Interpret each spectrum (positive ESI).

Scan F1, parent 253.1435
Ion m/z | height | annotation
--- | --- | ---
97.065 | 209 | C6H9O+
107.086 | 120 | C8H11+
111.081 | 351 | C7H11O+
121.101 | 172 | C9H13+
123.081 | 120 | C8H11O+
139.075 | 200 | C8H11O2+
147.117 | 201 | C11H15+
161.133 | 291 | C12H17+
163.148 | 169 | C12H19+
189.128 | 248 | C13H17O+
206.154 | 189 | 
207.139 | 654 | C13H19O2+
208.170 | 392 | 
217.122 | 254 | C14H17O2+
235.133 | 999 | C14H19O3+
236.164 | 686 | 
237.149 | 116 | 
253.140 | 480 | 
C14H21O4+; most likely C14H20O4 as [M+H]+. No structure assigned. Estimated probability 0.92. Retention 3.1 min.
Possible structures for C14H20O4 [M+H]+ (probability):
- CC(C)=CCC=C1CCC(C(=O)O)C(C(=O)O)C1 (0.10)
- something else (0.90)

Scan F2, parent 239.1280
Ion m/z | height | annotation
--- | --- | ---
57.034 | 55 | C3H5O+
59.050 | 920 | C3H7O+
105.034 | 999 | C7H5O+
163.076 | 940 | C10H11O2+
164.079 | 44 | 
C13H19O4+; most likely C13H18O4 as [M+H]+. No structure assigned. Estimated probability 0.98. Retention 3.1 min.
Possible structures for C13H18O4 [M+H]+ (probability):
- 2-[2-(2-methoxyethoxy)ethoxy]-1-phenylethanone, COCCOCCOCC(=O)c1ccccc1 (0.14)
- 1-(2-hydroxypropoxy)propan-2-yl benzoate, CC(O)COCC(C)OC(=O)c1ccccc1 (0.09)
- something else (0.77)

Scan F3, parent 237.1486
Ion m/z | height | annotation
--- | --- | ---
81.070 | 95 | C6H9+
95.086 | 74 | C7H11+
107.085 | 95 | C8H11+
121.101 | 102 | C9H13+
131.086 | 70 | C10H11+
133.102 | 82 | C10H13+
147.117 | 60 | C11H15+
149.133 | 103 | C11H17+
159.117 | 97 | C12H15+
163.148 | 304 | C12H19+
173.133 | 319 | C13H17+
177.128 | 97 | C12H17O+
191.143 | 999 | C13H19O+
192.146 | 69 | 
196.170 | 74 | 
219.138 | 985 | C14H19O2+
220.142 | 66 | 
237.150 | 648 | C14H21O3+ precursor
C14H21O3+; most likely C14H20O3 as [M+H]+. No structure assigned. Estimated probability 0.74. Retention 3.1 min.

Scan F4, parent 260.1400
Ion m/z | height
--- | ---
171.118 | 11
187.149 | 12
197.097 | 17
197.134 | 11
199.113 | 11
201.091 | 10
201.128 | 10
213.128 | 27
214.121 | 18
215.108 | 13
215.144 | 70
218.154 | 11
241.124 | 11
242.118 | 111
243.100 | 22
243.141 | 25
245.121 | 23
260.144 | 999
No confident match or formula. Retention 3.2 min.

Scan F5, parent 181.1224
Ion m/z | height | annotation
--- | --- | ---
79.055 | 12 | C6H7+
81.070 | 24 | C6H9+
93.070 | 46 | C7H9+
95.086 | 60 | C7H11+
107.086 | 118 | C8H11+
111.969 | 16 | 
121.101 | 75 | C9H13+
123.080 | 18 | C8H11O+
125.060 | 19 | C7H9O2+
135.117 | 252 | C10H15+
136.120 | 15 | 
137.133 | 13 | C10H17+
139.076 | 37 | C8H11O2+
145.101 | 44 | C11H13+
153.127 | 12 | C10H17O+
163.112 | 182 | C11H15O+
164.115 | 14 | 
181.123 | 999 | C11H17O2+ precursor
C11H16O2, seen as [M+H]+. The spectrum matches Dihydroactinidiolide, C1(C)(C)CCCC2(C)OC(=O)C=C12 (MSI level 2). Retention 3.2 min.

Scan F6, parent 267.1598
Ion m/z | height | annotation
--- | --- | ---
95.086 | 138 | C7H11+
119.085 | 156 | C9H11+
121.101 | 127 | C9H13+
133.101 | 131 | C10H13+
161.133 | 281 | C12H17+
175.148 | 317 | C13H19+
177.164 | 142 | C13H21+
203.143 | 554 | C14H19O+
220.170 | 627 | 
221.154 | 687 | C14H21O2+
221.174 | 167 | 
222.186 | 144 | 
231.138 | 299 | C15H19O2+
248.164 | 321 | 
249.148 | 999 | C15H21O3+
250.153 | 122 | 
250.181 | 547 | 
251.165 | 146 | 
Ion formula C15H23O4+; adduct and structure open. Estimated probability 1.00. Retention 3.2 min.

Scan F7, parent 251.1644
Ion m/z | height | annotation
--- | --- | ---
81.070 | 73 | C6H9+
95.086 | 102 | C7H11+
107.086 | 83 | C8H11+
121.101 | 71 | C9H13+
133.101 | 64 | C10H13+
145.101 | 70 | C11H13+
149.096 | 71 | C10H13O+
163.149 | 63 | C12H19+
173.133 | 117 | C13H17+
177.164 | 110 | C13H21+
187.148 | 285 | C14H19+
191.143 | 170 | C13H19O+
205.123 | 70 | C13H17O2+
205.159 | 876 | C14H21O+
215.144 | 73 | C15H19O+
233.154 | 999 | C15H21O2+
234.157 | 107 | 
251.164 | 892 | C15H23O3+ precursor
C15H23O3+; most likely C15H22O3 as [M+H]+. No structure assigned. Estimated probability 0.86. Retention 3.2 min.

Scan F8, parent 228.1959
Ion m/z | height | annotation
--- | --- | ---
55.055 | 156 | C4H7+
67.055 | 279 | C5H7+
69.070 | 220 | C5H9+
81.070 | 469 | C6H9+
83.086 | 379 | C6H11+
95.086 | 999 | C7H11+
97.101 | 236 | C7H13+
107.085 | 115 | C8H11+
109.101 | 605 | C8H13+
119.086 | 176 | C9H11+
121.101 | 160 | C9H13+
133.101 | 132 | C10H13+
151.148 | 141 | C11H19+
175.148 | 542 | C13H19+
177.164 | 185 | 
193.159 | 226 | C13H21O+
210.091 | 139 | 
212.065 | 388 | 
Ion formula C13H26NO2+; adduct and structure open. Estimated probability 1.00. Retention 3.3 min.

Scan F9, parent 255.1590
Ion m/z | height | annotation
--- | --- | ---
57.070 | 86 | C4H9+
95.086 | 54 | C7H11+
109.101 | 191 | C8H13+
125.096 | 47 | C8H13O+
135.080 | 45 | C9H11O+
137.096 | 74 | C9H13O+
139.075 | 130 | C8H11O2+
149.133 | 125 | C11H17+
151.148 | 127 | C11H19+
167.143 | 92 | C11H19O+
191.143 | 45 | C13H19O+
193.159 | 40 | C13H21O+
195.138 | 999 | C12H19O2+
196.141 | 64 | 
255.160 | 84 | C14H23O4+ precursor
C14H23O4+; most likely C14H22O4 as [M+H]+. No structure assigned. Estimated probability 0.91. Retention 3.4 min.

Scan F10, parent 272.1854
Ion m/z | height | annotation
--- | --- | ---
109.101 | 64 | C8H13+
139.075 | 55 | C8H11O2+
149.133 | 44 | C11H17+
151.148 | 51 | C11H19+
195.138 | 999 | C12H19O2+
196.142 | 60 | 
255.159 | 564 | C14H23O4+
Ion formula C14H26NO4+; adduct and structure open. Estimated probability 1.00. Retention 3.4 min.

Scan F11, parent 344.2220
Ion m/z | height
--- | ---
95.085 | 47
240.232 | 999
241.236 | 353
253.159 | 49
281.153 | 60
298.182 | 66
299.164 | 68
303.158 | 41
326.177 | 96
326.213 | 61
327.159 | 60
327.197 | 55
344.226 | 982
No confident match or formula. Retention 3.4 min.

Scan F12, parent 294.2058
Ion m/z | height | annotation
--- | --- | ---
95.086 | 103 | C7H11+
121.065 | 107 | C8H9O+
123.117 | 94 | C9H15+
203.178 | 89 | C15H23+
229.160 | 102 | C16H21O+
231.175 | 224 | C16H23O+
247.168 | 283 | C16H23O2+
248.172 | 100 | 
248.201 | 663 | C16H26NO+
249.129 | 108 | 
249.185 | 122 | C16H25O2+
259.169 | 134 | C17H23O2+
275.163 | 204 | 
276.167 | 116 | 
276.195 | 876 | C17H26NO2+
277.122 | 98 | 
277.177 | 227 | 
294.208 | 999 | C17H28NO3+ precursor
Ion formula C17H28NO3+; adduct and structure open. Estimated probability 1.00. Retention 3.4 min.

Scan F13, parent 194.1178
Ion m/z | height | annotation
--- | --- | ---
56.965 | 21 | 
57.070 | 25 | C4H9+
58.066 | 158 | C3H8N+
81.070 | 20 | C6H9+
89.060 | 35 | 
93.070 | 28 | C7H9+
107.049 | 23 | C7H7O+
107.085 | 54 | C8H11+
121.101 | 48 | C9H13+
133.101 | 21 | C10H13+
135.044 | 498 | C8H7O2+
135.117 | 30 | C10H15+
149.133 | 177 | 
175.148 | 23 | 
177.127 | 72 | 
183.057 | 29 | 
194.118 | 999 | C11H16NO2+ precursor
Ion formula C11H16NO2+; adduct and structure open. Estimated probability 1.00. Retention 3.5 min.
Possible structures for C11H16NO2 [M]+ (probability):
- (4-carboxyphenyl)methyl-trimethylazanium, C[N+](C)(C)Cc1ccc(C(=O)O)cc1 (0.30)
- something else (0.70)

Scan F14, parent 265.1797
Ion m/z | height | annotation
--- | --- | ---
95.086 | 90 | C7H11+
107.086 | 70 | C8H11+
109.101 | 76 | C8H13+
121.101 | 67 | C9H13+
135.117 | 65 | C10H15+
145.101 | 70 | C11H13+
159.117 | 69 | C12H15+
161.133 | 54 | C12H17+
187.148 | 98 | C14H19+
191.180 | 66 | C14H23+
201.164 | 224 | C15H21+
205.159 | 110 | C14H21O+
219.175 | 645 | C15H23O+
220.178 | 54 | 
229.159 | 77 | C16H21O+
247.169 | 999 | C16H23O2+
248.172 | 85 | 
265.180 | 519 | C16H25O3+ precursor
Ion formula C16H25O3+; adduct and structure open. Estimated probability 0.99. Retention 3.6 min.

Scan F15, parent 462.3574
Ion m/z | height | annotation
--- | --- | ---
62.061 | 26 | C2H8NO+
85.065 | 49 | C5H9O+
102.092 | 103 | C5H12NO+
107.049 | 31 | C7H7O+
123.117 | 60 | C9H15+
133.065 | 69 | C9H9O+
135.081 | 26 | C9H11O+
210.114 | 31 | C11H16NO3+
219.175 | 234 | C15H23O+
266.175 | 176 | C15H24NO3+
362.269 | 436 | C22H36NO3+
363.274 | 57 | 
399.155 | 29 | 
399.200 | 62 | 
427.193 | 59 | 
444.218 | 87 | 
445.205 | 82 | 
462.359 | 999 | C28H48NO4+ precursor
C28H48NO4+; most likely C28H47NO4 as [M+H]+. No structure assigned. Estimated probability 0.94. Retention 3.6 min.
Possible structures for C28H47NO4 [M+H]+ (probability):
- CC(C)(C)c1cc(CCC(=O)OCCN2C(C)(C)CC(O)CC2(C)C)cc(C(C)(C)C)c1O (in silico) (0.18)
- CC(C)(C)c1cc(CCC(=O)OC2CC(C)(C)N(CCO)C(C)(C)C2)cc(C(C)(C)C)c1O (0.06)
- CCCCc1cc(CCC(=O)OCCN2C(C)(C)CC(O)CC2(C)C)cc(CCCC)c1O (0.05)
- something else (0.71)

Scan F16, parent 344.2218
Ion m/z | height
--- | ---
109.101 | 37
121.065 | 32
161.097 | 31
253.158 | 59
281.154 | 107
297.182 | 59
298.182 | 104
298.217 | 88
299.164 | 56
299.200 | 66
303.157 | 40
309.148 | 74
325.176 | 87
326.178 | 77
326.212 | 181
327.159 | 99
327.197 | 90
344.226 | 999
Not annotated. Retention 3.6 min.

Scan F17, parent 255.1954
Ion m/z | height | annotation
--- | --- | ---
69.070 | 220 | C5H9+
83.086 | 139 | C6H11+
95.086 | 307 | C7H11+
107.086 | 380 | C8H11+
109.101 | 628 | C8H13+
113.060 | 178 | C6H9O2+
121.101 | 423 | C9H13+
135.117 | 253 | C10H15+
137.096 | 212 | C9H13O+
151.112 | 176 | C10H15O+
161.133 | 238 | C12H17+
175.148 | 140 | C13H19+
177.128 | 163 | C12H17O+
177.164 | 285 | C13H21+
179.143 | 243 | C12H19O+
191.180 | 638 | C14H23+
219.175 | 453 | C15H23O+
237.185 | 999 | C15H25O2+
Ion formula C15H27O3+; adduct and structure open. Estimated probability 1.00. Retention 3.6 min.

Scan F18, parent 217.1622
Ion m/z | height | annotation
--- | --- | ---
55.055 | 102 | C4H7+
57.070 | 93 | C4H9+
62.990 | 49 | CH3OS+
69.070 | 246 | C5H9+
71.086 | 74 | C5H11+
77.006 | 162 | C2H5OS+
81.070 | 34 | C6H9+
83.086 | 157 | C6H11+
85.101 | 55 | C6H13+
91.021 | 85 | C3H7OS+
95.086 | 49 | C7H11+
97.101 | 190 | C7H13+
105.037 | 51 | C4H9OS+
109.101 | 32 | C8H13+
111.117 | 85 | C8H15+
125.096 | 66 | C8H13O+
203.128 | 37 | 
217.162 | 999 | C12H25OS+ precursor
C12H25OS+; most likely C12H24OS as [M+H]+. No structure assigned. Estimated probability 0.93. Retention 3.7 min.
Possible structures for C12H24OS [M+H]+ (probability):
- CCCCCCCCCCCC=S=O (in silico) (0.10)
- something else (0.90)

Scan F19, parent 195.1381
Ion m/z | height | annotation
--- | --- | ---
57.070 | 753 | C4H9+
58.066 | 140 | 
93.070 | 190 | C7H9+
95.086 | 464 | C7H11+
107.086 | 216 | C8H11+
109.101 | 999 | C8H13+
111.081 | 436 | C7H11O+
113.964 | 195 | 
121.101 | 179 | C9H13+
125.096 | 314 | C8H13O+
135.044 | 329 | 
135.117 | 329 | C10H15+
139.076 | 325 | C8H11O2+
149.133 | 812 | C11H17+
151.148 | 210 | C11H19+
167.143 | 452 | C11H19O+
177.128 | 128 | C12H17O+
195.138 | 716 | C12H19O2+ precursor
Ion formula C12H19O2+; adduct and structure open. Estimated probability 1.00. Retention 3.7 min.

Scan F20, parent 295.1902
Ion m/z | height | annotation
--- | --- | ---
95.086 | 156 | C7H11+
107.085 | 131 | C8H11+
109.101 | 135 | C8H13+
121.101 | 128 | C9H13+
147.117 | 140 | C11H15+
189.165 | 159 | C14H21+
193.123 | 144 | C12H17O2+
203.180 | 299 | C15H23+
231.175 | 353 | C16H23O+
248.202 | 195 | 
249.129 | 186 | 
249.185 | 563 | C16H25O2+
253.123 | 173 | 
259.169 | 334 | C17H23O2+
276.198 | 133 | 
277.180 | 999 | C17H25O3+
278.184 | 141 | 
295.190 | 167 | C17H27O4+ precursor
C17H27O4+; most likely C17H26O4 as [M+H]+. No structure assigned. Estimated probability 0.91. Retention 3.7 min.
Possible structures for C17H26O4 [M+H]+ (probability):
- 3,7,11-trimethyl-2,6,10-triene-1,14-tetradecyl dioic acid, CC(=CCCC(C)=CC(=O)O)CCC=C(C)CCC(=O)O (0.06)
- CC1CCC2C(=CCCC2(C)C(=O)O)C1(C)CCC(=O)O (0.04)
- something else (0.90)

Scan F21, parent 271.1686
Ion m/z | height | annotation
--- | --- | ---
81.070 | 122 | C6H9+
95.086 | 131 | C7H11+
123.117 | 96 | C9H15+
157.101 | 105 | C12H13+
183.117 | 141 | C14H15+
187.112 | 99 | C13H15O+
199.097 | 210 | 
211.112 | 156 | C15H15O+
211.148 | 241 | C16H19+
225.128 | 249 | C16H17O+
225.164 | 350 | C17H21+
229.123 | 96 | C15H17O2+
243.138 | 110 | C16H19O2+
243.175 | 140 | C17H23O+
253.125 | 100 | 
253.158 | 218 | C18H21O+
254.115 | 317 | 
271.169 | 999 | C18H23O2+ precursor
Ion formula C18H23O2+; adduct and structure open. Estimated probability 0.94. Retention 3.7 min.

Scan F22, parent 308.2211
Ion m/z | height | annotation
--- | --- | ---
95.086 | 192 | C7H11+
123.117 | 158 | C9H15+
217.196 | 154 | C16H25+
243.174 | 138 | C17H23O+
244.177 | 177 | 
245.191 | 320 | C17H25O+
261.185 | 444 | C17H25O2+
262.188 | 239 | 
262.217 | 612 | C17H28NO+
263.143 | 350 | 
263.200 | 285 | C17H27O2+
273.185 | 225 | C18H25O2+
289.179 | 555 | 
290.183 | 261 | 
290.212 | 999 | C18H28NO2+
291.101 | 150 | 
291.137 | 187 | 
291.193 | 520 | 
Ion formula C18H30NO3+; adduct and structure open. Estimated probability 0.93. Retention 3.7 min.

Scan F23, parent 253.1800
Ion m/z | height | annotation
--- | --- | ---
57.070 | 183 | C4H9+
95.086 | 198 | C7H11+
107.086 | 109 | C8H11+
109.101 | 436 | C8H13+
125.096 | 93 | C8H13O+
135.117 | 92 | C10H15+
137.096 | 95 | C9H13O+
139.076 | 233 | C8H11O2+
149.133 | 244 | C11H17+
151.148 | 193 | C11H19+
167.143 | 185 | C11H19O+
175.148 | 93 | C13H19+
177.128 | 130 | C12H17O+
189.164 | 119 | C14H21+
195.138 | 999 | C12H19O2+
207.174 | 306 | C14H23O+
217.159 | 86 | C15H21O+
235.169 | 280 | C15H23O2+
Ion formula C15H25O3+; adduct and structure open. Estimated probability 1.00. Retention 3.8 min.

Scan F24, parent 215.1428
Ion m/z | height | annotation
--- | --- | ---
56.965 | 27 | 
57.070 | 57 | C4H9+
69.070 | 27 | C5H9+
81.070 | 106 | C6H9+
95.085 | 52 | C7H11+
109.065 | 98 | C7H9O+
119.085 | 71 | C9H11+
133.927 | 23 | 
145.101 | 66 | C11H13+
151.938 | 101 | 
159.081 | 81 | C11H11O+
159.117 | 23 | C12H15+
173.097 | 79 | C12H13O+
173.132 | 42 | C13H17+
187.111 | 15 | C13H15O+
192.061 | 21 | 
197.132 | 49 | C15H17+
215.143 | 999 | C15H19O+ precursor
Ion formula C15H19O+; adduct and structure open. Estimated probability 0.99. Retention 3.9 min.

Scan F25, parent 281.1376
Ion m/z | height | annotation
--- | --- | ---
57.034 | 105 | C3H5O+
61.029 | 87 | C2H5O2+
69.034 | 362 | C4H5O+
83.049 | 112 | C5H7O+
85.028 | 117 | C4H5O2+
91.039 | 69 | C3H7O3+
99.044 | 45 | C5H7O2+
107.086 | 468 | C8H11+
111.044 | 94 | C6H7O2+
119.086 | 81 | C9H11+
121.065 | 42 | C8H9O+
129.055 | 92 | C6H9O3+
135.081 | 999 | C9H11O+
136.084 | 44 | 
147.065 | 76 | C6H11O4+
262.188 | 47 | 
263.107 | 111 | 
263.200 | 51 | 
Ion formula C15H21O5+; adduct and structure open. Estimated probability 1.00. Retention 3.9 min.
Possible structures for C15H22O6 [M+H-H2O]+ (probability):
- Cc1ccc(C2OC(CO)C(O)C(C(O)CO)O2)cc1C (0.27)
- Cc1ccc(C2OCC(O)C(C(O)C(O)CO)O2)cc1C (0.09)
- Cc1ccc(C2OCC(O)C(C(O)C(O)CO)O2)c(C)c1 (0.07)
- something else (0.57)

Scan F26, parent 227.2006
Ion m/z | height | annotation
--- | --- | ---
57.070 | 122 | C4H9+
69.070 | 645 | C5H9+
81.070 | 263 | C6H9+
83.086 | 319 | C6H11+
85.065 | 162 | C5H9O+
93.070 | 125 | C7H9+
95.086 | 973 | C7H11+
97.101 | 117 | C7H13+
99.081 | 122 | C6H11O+
107.086 | 358 | C8H11+
109.101 | 999 | C8H13+
111.117 | 110 | C8H15+
121.101 | 582 | C9H13+
123.117 | 384 | C9H15+
135.117 | 530 | 
149.133 | 515 | C11H17+
151.148 | 886 | C11H19+
191.180 | 625 | C14H23+
Ion formula C14H27O2+; adduct and structure open. Estimated probability 1.00. Retention 3.9 min.

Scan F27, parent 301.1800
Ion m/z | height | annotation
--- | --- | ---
81.070 | 70 | C6H9+
83.049 | 66 | C5H7O+
88.076 | 130 | 
95.086 | 77 | C7H11+
102.091 | 64 | 
119.086 | 71 | C9H11+
123.117 | 138 | C9H15+
171.116 | 88 | C13H15+
173.097 | 80 | C12H13O+
223.148 | 83 | C17H19+
227.180 | 61 | C17H23+
237.164 | 126 | C18H21+
241.159 | 87 | C17H21O+
255.174 | 349 | C18H23O+
282.149 | 120 | 
283.133 | 63 | 
283.170 | 312 | C19H23O2+
301.178 | 999 | C19H25O3+ precursor
Ion formula C19H25O3+; adduct and structure open. Estimated probability 0.99. Retention 3.9 min.

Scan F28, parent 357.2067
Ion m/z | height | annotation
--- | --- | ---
95.086 | 215 | C7H11+
123.117 | 145 | C9H15+
269.117 | 203 | C17H17O3+
279.174 | 141 | C20H23O+
293.189 | 570 | C21H25O+
295.171 | 202 | C20H23O2+
297.185 | 201 | C20H25O2+
310.218 | 157 | 
311.198 | 637 | 
312.233 | 128 | 
315.194 | 118 | C20H27O3+
321.183 | 280 | 
323.164 | 118 | C21H23O3+
338.212 | 217 | 
339.194 | 999 | C22H27O3+
340.196 | 146 | 
340.229 | 166 | 
357.205 | 968 | C22H29O4+ precursor
Ion formula C22H29O4+; adduct and structure open. Estimated probability 0.98. Retention 3.9 min.

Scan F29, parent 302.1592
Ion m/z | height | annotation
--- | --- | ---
55.055 | 112 | C4H7+
56.050 | 123 | C3H6N+
56.063 | 55 | 
81.070 | 113 | C6H9+
82.078 | 71 | 
83.049 | 420 | C5H7O+
83.086 | 40 | C6H11+
84.045 | 220 | C4H6NO+
86.060 | 83 | C4H8NO+
107.086 | 92 | C8H11+
115.039 | 77 | C5H7O3+
122.109 | 96 | 
123.117 | 999 | C9H15+
124.120 | 48 | 
125.096 | 123 | C8H13O+
Ion formula C14H24NO6+; adduct and structure open. Estimated probability 0.96. Retention 3.9 min.

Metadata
Source given for the study: environmental samples
MS platform: Q Exactive
Preparation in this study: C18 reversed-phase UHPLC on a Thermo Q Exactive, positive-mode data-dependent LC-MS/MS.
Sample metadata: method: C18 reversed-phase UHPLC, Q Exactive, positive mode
Data set: EMP 500 Metabolomics
